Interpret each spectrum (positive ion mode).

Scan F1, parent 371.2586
371.2585; 87 = C24H35O3+ (precursor)
353.2479; 100 = C24H33O2+ loss of H2O
335.2372; 11 = C24H31O+ loss of 2 H2O
291.2206; 6
274.7823; 6
270.1976; 9
253.1943; 8 = C19H25+ loss of C5H10O3
211.1486; 9 = C16H19+ loss of C8H16O3
171.1167; 7 = C13H15+
166.8124; 7
161.1330; 9 = C12H17+
159.1171; 15 = C12H15+
147.1170; 9 = C11H15+
145.1010; 9 = C11H13+
135.1169; 7 = C10H15+
133.1010; 9 = C10H13+
107.0856; 12 = C8H11+
105.0696; 8 = C8H9+
95.0855; 8 = C7H11+
ID: Ion formula C24H35O3+; adduct and structure open. (p = 1.00). Observed at 4.1 min.

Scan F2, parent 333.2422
333.2422; 100 = C21H33O3+ (precursor)
308.9883; 4
279.2116; 10 = C21H27+ loss of 3 H2O
201.1244; 5
195.8489; 4
189.1283; 7 = C13H17O+ loss of C8H16O2
184.9217; 4
161.1329; 7 = C12H17+ loss of C9H16O3
160.0251; 4
149.1326; 21 = C11H17+ loss of C10H16O3
147.1169; 7 = C11H15+ loss of C10H18O3
135.1172; 17 = C10H15+ loss of C11H18O3
133.1012; 9 = C10H13+
121.1014; 7 = C9H13+
107.0856; 16 = C8H11+
95.0857; 7 = C7H11+
93.0700; 9 = C7H9+
ID: Ion formula C21H33O3+; adduct and structure open. (p = 1.00). Observed at 4.2 min.

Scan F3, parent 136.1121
136.1121; 100 = C9H14N+ (precursor)
121.0888; 9 = C8H11N+•
109.0769; 1
109.0651; 2
107.0853; 3 = C8H11+ loss of CH3N
93.0700; 2 = C7H9+ loss of C2H5N
91.0544; 5 = C7H7+ loss of C2H7N
81.0701; 2 = C6H9+ loss of C3H5N
79.0545; 2 = C6H7+ loss of C3H7N
67.0545; 1 = C5H7+ loss of C4H7N
ID: Ion formula C9H14N+; adduct and structure open. (p = 1.00). Observed at 4.4 min.

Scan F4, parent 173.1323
173.1326; 100 = C13H17+ (precursor)
171.1175; 1
158.1091; 12 = C12H14+•
146.1046; 1
145.1012; 20 = C11H13+ loss of C2H4
144.0930; 2
143.0857; 3 = C11H11+ loss of C2H6
132.0890; 2
131.0856; 28 = C10H11+ loss of C3H6
129.0699; 1
119.0857; 3 = C9H11+ loss of C4H6
117.0700; 7 = C9H9+ loss of C4H8
107.0854; 1
105.0701; 3 = C8H9+ loss of C5H8
95.0854; 1
93.0698; 2 = C7H9+ loss of C6H8
91.0543; 3 = C7H7+ loss of C6H10
81.0700; 3 = C6H9+ loss of C7H8
79.0545; 1
67.0545; 3 = C5H7+ loss of C8H10
ID: Ion formula C13H17+; adduct and structure open. (p = 1.00). Observed at 4.7 min.

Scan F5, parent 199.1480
199.1482; 100 = C15H19+ (precursor)
189.0240; 1
171.1166; 9 = C13H15+ loss of C2H4
164.0775; 2
158.1525; 1
158.1066; 1
157.1015; 23 = C12H13+ loss of C3H6
143.0856; 22 = C11H11+ loss of C4H8
131.0856; 2 = C10H11+ loss of C5H8
129.0699; 6 = C10H9+ loss of C5H10
119.0854; 5 = C9H11+ loss of C6H8
117.9597; 2
105.0698; 7 = C8H9+ loss of C7H10
95.0858; 2 = C7H11+ loss of C8H8
93.0697; 2 = C7H9+ loss of C8H10
91.0542; 5 = C7H7+ loss of C8H12
90.8977; 1
81.0702; 2 = C6H9+ loss of C9H10
76.9328; 1
74.0966; 10
ID: Ion formula C15H19+; adduct and structure open. (p = 1.00). Observed at 4.7 min.

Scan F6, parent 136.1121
136.1121; 100 = C9H14N+ (precursor)
121.0885; 5 = C8H11N+•
120.9190; 1
117.8368; 1
109.0759; 1
109.0647; 1
107.0853; 2 = C8H11+ loss of CH3N
95.0858; 1 = C7H11+ loss of C2H3N
93.0699; 4 = C7H9+ loss of C2H5N
91.0541; 5 = C7H7+ loss of C2H7N
81.0701; 2 = C6H9+ loss of C3H5N
79.0544; 1 = C6H7+ loss of C3H7N
70.9421; 1
ID: Ion formula C9H14N+; adduct and structure open. (p = 1.00). Observed at 4.8 min.

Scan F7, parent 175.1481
175.1481; 100 = C13H19+ (precursor)
151.9377; 23
151.9173; 3
147.1169; 17 = C11H15+ loss of C2H4
140.0815; 4
135.0442; 7
133.9270; 5
133.1011; 34 = C10H13+ loss of C3H6
132.1477; 3
119.0855; 40 = C9H11+ loss of C4H8
107.0857; 12 = C8H11+ loss of C5H8
105.0700; 19 = C8H9+ loss of C5H10
95.0857; 12 = C7H11+ loss of C6H8
93.0701; 19 = C7H9+ loss of C6H10
91.0542; 4 = C7H7+ loss of C6H12
81.0701; 15 = C6H9+ loss of C7H10
79.0547; 5 = C6H7+ loss of C7H12
55.0468; 2
ID: Ion formula C13H19+; adduct and structure open. (p = 1.00). Observed at 5.0 min.

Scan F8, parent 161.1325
161.1326; 100 = C12H17+ (precursor)
133.1015; 32 = C10H13+ loss of C2H4
119.9570; 7
119.0856; 54 = C9H11+ loss of C3H6
111.9689; 2
107.0856; 3 = C8H11+ loss of C4H6
106.0737; 2
105.0699; 53 = C8H9+ loss of C4H8
95.0854; 9 = C7H11+ loss of C5H6
93.0700; 8 = C7H9+ loss of C5H8
91.0542; 20 = C7H7+ loss of C5H10
81.0700; 21 = C6H9+ loss of C6H8
79.0545; 3 = C6H7+ loss of C6H10
74.0857; 2
69.0701; 4 = C5H9+ loss of C7H8
67.0547; 3 = C5H7+ loss of C7H10
55.0548; 2 = C4H7+ loss of C8H10
ID: Ion formula C12H17+; adduct and structure open. (p = 0.99). Observed at 5.0 min.

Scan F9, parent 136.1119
136.1121; 100 = C9H14N+ (precursor)
121.0884; 6 = C8H11N+•
109.0648; 5
107.0857; 6 = C8H11+ loss of CH3N
95.0855; 2 = C7H11+ loss of C2H3N
93.0699; 8 = C7H9+ loss of C2H5N
91.0542; 5 = C7H7+ loss of C2H7N
81.0700; 6 = C6H9+ loss of C3H5N
81.0335; 1
79.0544; 6 = C6H7+ loss of C3H7N
67.0547; 2 = C5H7+ loss of C4H7N
ID: Ion formula C9H14N+; adduct and structure open. (p = 1.00). Observed at 3.9 min.

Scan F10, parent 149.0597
149.0598; 100 = C9H9O2+ (precursor)
130.9668; 3
121.1012; 4
121.0648; 11 = C8H9O+ loss of CO
117.1533; 2
108.0520; 3
107.0856; 11
107.0491; 20 = C7H7O+ loss of C2H2O
103.0540; 10 = C8H7+ loss of CH2O2
93.0699; 11 = C7H9+ loss of C2O2
81.0699; 3
79.0543; 3 = C6H7+ loss of C3H2O2
71.9297; 2
67.0546; 2 = C5H7+ loss of C4H2O2
ID: Ion formula C9H9O2+; adduct and structure open. (p = 1.00). Observed at 4.3 min.

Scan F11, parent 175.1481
175.1481; 100 = C13H19+ (precursor)
158.0598; 2
151.9376; 16
147.1169; 18 = C11H15+ loss of C2H4
135.0448; 2
133.9274; 5
133.1014; 26 = C10H13+ loss of C3H6
119.0855; 34 = C9H11+ loss of C4H8
110.9119; 2
107.0855; 5 = C8H11+ loss of C5H8
105.0698; 21 = C8H9+ loss of C5H10
102.8999; 2
95.0857; 14 = C7H11+ loss of C6H8
93.0699; 18 = C7H9+ loss of C6H10
93.0113; 2
92.9004; 5
91.0543; 11 = C7H7+ loss of C6H12
83.0855; 3 = C6H11+ loss of C7H8
81.0700; 19 = C6H9+ loss of C7H10
79.0545; 5 = C6H7+ loss of C7H12
69.0701; 3 = C5H9+ loss of C8H10
67.0548; 2 = C5H7+ loss of C8H12
65.9722; 2
ID: Ion formula C13H19+; adduct and structure open. (p = 1.00). Observed at 5.2 min.
Possible structures for C13H20O [M+H-H2O]+ (probability): 2,5,5-trimethyl-1,3,6,7-tetrahydronaphthalen-2-ol, CC1(O)CC=C2C(=CCCC2(C)C)C1 0.12; CC1=CC2=CC(O)CC(C)(C)C2CC1 (in silico) 0.03; something else 0.85

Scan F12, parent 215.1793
215.1796; 100 = C16H23+ (precursor)
211.9977; 1
204.9357; 1
196.8652; 1
187.1472; 5 = C14H19+ loss of C2H4
173.1328; 6 = C13H17+ loss of C3H6
159.1171; 13 = C12H15+ loss of C4H8
158.9275; 2
157.0262; 2
151.9380; 7
145.1013; 8 = C11H13+ loss of C5H10
133.9275; 3
133.1011; 8 = C10H13+ loss of C6H10
121.1014; 9 = C9H13+ loss of C7H10
119.0854; 12 = C9H11+ loss of C7H12
117.0700; 2 = C9H9+ loss of C7H14
107.0854; 9 = C8H11+ loss of C8H12
105.0698; 8 = C8H9+ loss of C8H14
95.0856; 5 = C7H11+ loss of C9H12
93.0702; 2 = C7H9+ loss of C9H14
84.9598; 2
81.0700; 7 = C6H9+ loss of C10H14
74.0970; 1
ID: Ion formula C16H23+; adduct and structure open. (p = 1.00). Observed at 5.3 min.

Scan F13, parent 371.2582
371.2585; 100 = C24H35O3+ (precursor)
354.2512; 13
353.2478; 60 = C24H33O2+ loss of H2O
335.2366; 30 = C24H31O+ loss of 2 H2O
225.1640; 8 = C17H21+ loss of C7H14O3
213.1635; 9 = C16H21+ loss of C8H14O3
211.1483; 12 = C16H19+ loss of C8H16O3
189.1276; 8 = C13H17O+ loss of C11H18O2
185.1325; 8 = C14H17+ loss of C10H18O3
177.1278; 13 = C12H17O+ loss of C12H18O2
175.1120; 28 = C12H15O+ loss of C12H20O2
173.1323; 7 = C13H17+ loss of C11H18O3
171.1164; 11 = C13H15+
163.1118; 11 = C11H15O+
159.1171; 17 = C12H15+
157.1012; 19 = C12H13+
147.1168; 14 = C11H15+
145.1014; 12 = C11H13+
135.1171; 14 = C10H15+
133.1012; 10 = C10H13+
131.0856; 8 = C10H11+
121.1012; 8 = C9H13+
119.0857; 8 = C9H11+
107.0855; 12 = C8H11+
105.0700; 9 = C8H9+
95.0855; 16 = C7H11+
93.0697; 7 = C7H9+
81.0701; 14 = C6H9+
ID: Ion formula C24H35O3+; adduct and structure open. Class: Steroids and steroid derivatives. (p = 1.00). Observed at 4.9 min.

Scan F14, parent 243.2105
243.2106; 100 = C18H27+ (precursor)
215.1801; 4 = C16H23+ loss of C2H4
201.1639; 4 = C15H21+ loss of C3H6
187.1483; 13 = C14H19+ loss of C4H8
173.1326; 8 = C13H17+ loss of C5H10
163.1483; 2 = C12H19+ loss of C6H8
161.1321; 9 = C12H17+ loss of C6H10
159.1169; 5 = C12H15+ loss of C6H12
149.1326; 9 = C11H17+ loss of C7H10
147.1167; 13 = C11H15+ loss of C7H12
145.1010; 4 = C11H13+ loss of C7H14
135.1169; 13 = C10H15+ loss of C8H12
133.1451; 1
133.1010; 10 = C10H13+ loss of C8H14
131.0854; 2 = C10H11+ loss of C8H16
129.0885; 1
123.1164; 1 = C9H15+ loss of C9H12
121.1014; 9 = C9H13+ loss of C9H14
119.0854; 5 = C9H11+ loss of C9H16
109.1012; 11 = C8H13+ loss of C10H14
107.0854; 9 = C8H11+ loss of C10H16
105.0697; 6 = C8H9+ loss of C10H18
95.0855; 15 = C7H11+ loss of C11H16
93.0698; 6 = C7H9+ loss of C11H18
81.0700; 10 = C6H9+ loss of C12H18
79.0544; 1 = C6H7+ loss of C12H20
67.0545; 2 = C5H7+ loss of C13H20
58.9047; 1
ID: Ion formula C18H27+; adduct and structure open. (p = 1.00). Observed at 5.3 min.

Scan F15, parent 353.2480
353.2494; 100 = C24H33O2+ (precursor)
335.2375; 25 = C24H31O+ loss of H2O
317.2265; 5 = C24H29+ loss of 2 H2O
271.1696; 10 = C18H23O2+ loss of C6H10
253.1947; 3 = C19H25+ loss of C5H8O2
227.1429; 3 = C16H19O+ loss of C8H14O
225.1635; 3 = C17H21+ loss of C7H12O2
223.1489; 4 = C17H19+ loss of C7H14O2
211.1483; 14 = C16H19+ loss of C8H14O2
209.1313; 3
199.1479; 10 = C15H19+ loss of C9H14O2
197.1319; 5 = C15H17+ loss of C9H16O2
185.1326; 5 = C14H17+ loss of C10H16O2
183.1166; 5 = C14H15+ loss of C10H18O2
171.1166; 5 = C13H15+ loss of C11H18O2
161.1324; 4 = C12H17+ loss of C12H16O2
159.1167; 16 = C12H15+ loss of C12H18O2
157.1008; 20 = C12H13+ loss of C12H20O2
155.0856; 4 = C12H11+ loss of C12H22O2
147.1168; 4 = C11H15+
145.1009; 5 = C11H13+
143.0851; 4 = C11H11+
133.1013; 4 = C10H13+
107.0854; 4 = C8H11+
105.0701; 5 = C8H9+
95.0856; 3 = C7H11+
81.0704; 4 = C6H9+
55.0548; 3 = C4H7+
ID: Tentative composition C24H33O2+. Possibly formed in the source. (p = 0.87). Observed at 4.2 min.

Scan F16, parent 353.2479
353.2495; 100 = C24H33O2+ (precursor)
335.2367; 27 = C24H31O+ loss of H2O
317.2256; 8 = C24H29+ loss of 2 H2O
294.2415; 6
225.1635; 5 = C17H21+ loss of C7H12O2
213.1636; 5 = C16H21+ loss of C8H12O2
211.1482; 9 = C16H19+ loss of C8H14O2
197.1328; 9 = C15H17+ loss of C9H16O2
185.1324; 7 = C14H17+ loss of C10H16O2
183.1172; 5 = C14H15+ loss of C10H18O2
175.1120; 6 = C12H15O+ loss of C12H18O
173.1326; 8 = C13H17+ loss of C11H16O2
171.1169; 6 = C13H15+ loss of C11H18O2
161.1328; 6 = C12H17+ loss of C12H16O2
159.1169; 16 = C12H15+ loss of C12H18O2
157.1012; 17 = C12H13+ loss of C12H20O2
147.1171; 9 = C11H15+
145.1012; 8 = C11H13+
133.1012; 6 = C10H13+
131.0855; 7 = C10H11+
123.0807; 7 = C8H11O+
121.1010; 6 = C9H13+
119.0854; 6 = C9H11+
107.0851; 6 = C8H11+
105.0699; 6 = C8H9+
95.0855; 8 = C7H11+
93.0699; 6 = C7H9+
81.0700; 5 = C6H9+
ID: Ion formula C24H33O2+; adduct and structure open. Class: Steroids and steroid derivatives. (p = 0.99). Observed at 4.9 min.

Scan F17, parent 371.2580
371.2581; 100 = C24H35O3+ (precursor)
354.2509; 16
353.2476; 100 = C24H33O2+ loss of H2O
336.2397; 10
335.2366; 68 = C24H31O+ loss of 2 H2O
317.2262; 17 = C24H29+ loss of 3 H2O
311.2003; 9 = C21H27O2+ loss of C3H8O
243.1743; 7 = C17H23O+ loss of C7H12O2
241.1588; 8 = C17H21O+ loss of C7H14O2
227.1431; 14 = C16H19O+ loss of C8H16O2
225.1638; 7 = C17H21+ loss of C7H14O3
211.1480; 13 = C16H19+ loss of C8H16O3
209.1326; 11 = C16H17+ loss of C8H18O3
199.1483; 8 = C15H19+ loss of C9H16O3
197.1324; 14 = C15H17+ loss of C9H18O3
185.1325; 7 = C14H17+ loss of C10H18O3
159.1170; 11 = C12H15+
157.1013; 13 = C12H13+
145.1012; 7 = C11H13+
143.0856; 7 = C11H11+
131.0857; 6 = C10H11+
119.0857; 7 = C9H11+
111.0804; 7 = C7H11O+
107.0854; 8 = C8H11+
105.0699; 7 = C8H9+
95.0855; 11 = C7H11+
93.0699; 8 = C7H9+
81.0700; 8 = C6H9+
ID: Ion formula C24H35O3+; adduct and structure open. (p = 1.00). Observed at 4.6 min.

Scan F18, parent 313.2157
313.2163; 98 = C21H29O2+ (precursor)
295.2418; 12
295.2069; 5
277.1950; 9 = C21H25+ loss of 2 H2O
213.1635; 5 = C16H21+ loss of C5H8O2
199.1483; 26 = C15H19+ loss of C6H10O2
187.1473; 4 = C14H19+ loss of C7H10O2
185.1325; 23 = C14H17+ loss of C7H12O2
181.1224; 4 = C11H17O2+ loss of C10H12
173.1324; 15 = C13H17+ loss of C8H12O2
171.1170; 45 = C13H15+ loss of C8H14O2
159.1170; 22 = C12H15+ loss of C9H14O2
157.1015; 58 = C12H13+ loss of C9H16O2
147.1171; 8 = C11H15+ loss of C10H14O2
145.1017; 24 = C11H13+ loss of C10H16O2
143.0852; 5 = C11H11+ loss of C10H18O2
133.1011; 98 = C10H13+ loss of C11H16O2
131.0853; 4 = C10H11+ loss of C11H18O2
121.1013; 13 = C9H13+ loss of C12H16O2
119.0855; 100 = C9H11+ loss of C12H18O2
109.1010; 5 = C8H13+
107.0855; 10 = C8H11+
105.0699; 3
95.0854; 13 = C7H11+
93.0697; 5 = C7H9+
85.0649; 6 = C5H9O+
81.0700; 8 = C6H9+
55.0548; 4
ID: Tentative composition C21H29O2+. (p = 0.81). Observed at 4.7 min.

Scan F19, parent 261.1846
261.1844; 100 = C17H25O2+ (precursor)
243.1741; 7 = C17H23O+ loss of H2O
225.1647; 6 = C17H21+ loss of 2 H2O
203.1805; 4
201.1639; 22 = C15H21+ loss of C2H4O2
199.1487; 5 = C15H19+ loss of C2H6O2
183.8267; 4
183.1180; 4
173.1325; 4 = C13H17+ loss of C4H8O2
165.9851; 3
161.1335; 26 = C12H17+ loss of C5H8O2
160.1249; 19 = C12H16+•
159.1171; 9 = C12H15+ loss of C5H10O2
147.1167; 22 = C11H15+ loss of C6H10O2
145.1018; 8 = C11H13+ loss of C6H12O2
133.1007; 23 = C10H13+ loss of C7H12O2
131.0856; 4 = C10H11+ loss of C7H14O2
121.1010; 5 = C9H13+ loss of C8H12O2
119.0855; 38 = C9H11+ loss of C8H14O2
117.0326; 4 = C8H5O+ loss of C9H20O
107.0854; 7 = C8H11+ loss of C9H14O2
105.0696; 7 = C8H9+ loss of C9H16O2
101.0597; 9 = C5H9O2+ loss of C12H16
95.0858; 9 = C7H11+ loss of C10H14O2
93.0697; 8 = C7H9+ loss of C10H16O2
81.0701; 7 = C6H9+ loss of C11H16O2
55.0547; 7 = C4H7+
ID: Ion formula C17H25O2+; adduct and structure open. (p = 1.00). Observed at 5.3 min.

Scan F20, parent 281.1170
281.1169; 20 = C18H17O3+ (precursor)
264.1099; 1
263.1065; 16 = C18H15O2+ loss of H2O
248.0831; 2
245.0959; 7 = C18H13O+ loss of 2 H2O
235.1120; 2
217.1020; 1
149.0597; 9 = C9H9O2+ loss of C9H8O
135.0439; 2
134.0680; 5
133.0648; 100 = C9H9O+ loss of C9H8O2
121.0648; 1
107.0491; 6 = C7H7O+ loss of C11H10O2
105.0699; 4
ID: Ion formula C18H17O3+; adduct and structure open. (p = 0.98). Observed at 4.2 min.
Possible structures for C18H18O4 [M+H-H2O]+ (probability): Enterolactone, O=C1OCC(Cc2cccc(O)c2)C1Cc1cccc(O)c1 0.30; something else 0.70

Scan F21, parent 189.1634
189.1638; 100 = C14H21+ (precursor)
167.2043; 4
161.1329; 5 = C12H17+ loss of C2H4
149.0233; 18
148.0390; 3
147.1171; 18 = C11H15+ loss of C3H6
133.1012; 32 = C10H13+ loss of C4H8
119.0855; 22 = C9H11+ loss of C5H10
109.1011; 7 = C8H13+ loss of C6H8
107.0857; 22 = C8H11+ loss of C6H10
105.0692; 4 = C8H9+ loss of C6H12
95.0855; 32 = C7H11+ loss of C7H10
93.0698; 14 = C7H9+ loss of C7H12
81.0700; 17 = C6H9+ loss of C8H12
ID: Ion formula C14H21+; adduct and structure open. (p = 1.00). Observed at 5.1 min.

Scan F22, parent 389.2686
389.2690; 34 = C24H37O4+ (precursor)
372.2603; 6
371.2584; 60 = C24H35O3+ loss of H2O
354.2502; 9
353.2473; 100 = C24H33O2+ loss of 2 H2O
336.2400; 8
335.2372; 57 = C24H31O+ loss of 3 H2O
317.2267; 9 = C24H29+ loss of H8O4
311.1977; 6
307.2406; 8
271.1689; 14 = C18H23O2+ loss of C6H14O2
245.1545; 6 = C16H21O2+ loss of C8H16O2
229.1589; 6 = C16H21O+ loss of C8H16O3
227.1437; 15 = C16H19O+ loss of C8H18O3
209.1327; 9 = C16H17+ loss of C8H20O4
183.1167; 6 = C14H15+
175.1112; 7 = C12H15O+
159.1172; 14 = C12H15+
157.1013; 7 = C12H13+
147.1165; 7 = C11H15+
145.1012; 16 = C11H13+
135.1172; 7 = C10H15+
133.1011; 7 = C10H13+
107.0854; 12 = C8H11+
105.0700; 6 = C8H9+
95.0854; 17 = C7H11+
93.0698; 8 = C7H9+
81.0699; 9 = C6H9+
ID: Ion formula C24H37O4+; adduct and structure open. (p = 1.00). Observed at 4.7 min.

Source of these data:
Organism: Rattus
Acquired on: Q Exactive
Study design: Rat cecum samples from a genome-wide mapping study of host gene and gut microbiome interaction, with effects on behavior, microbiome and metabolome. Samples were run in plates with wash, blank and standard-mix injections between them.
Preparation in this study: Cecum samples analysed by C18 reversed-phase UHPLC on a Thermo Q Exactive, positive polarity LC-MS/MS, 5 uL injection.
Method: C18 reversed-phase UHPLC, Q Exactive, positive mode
Material: cecum
Data set: SEED - Rat Cecum
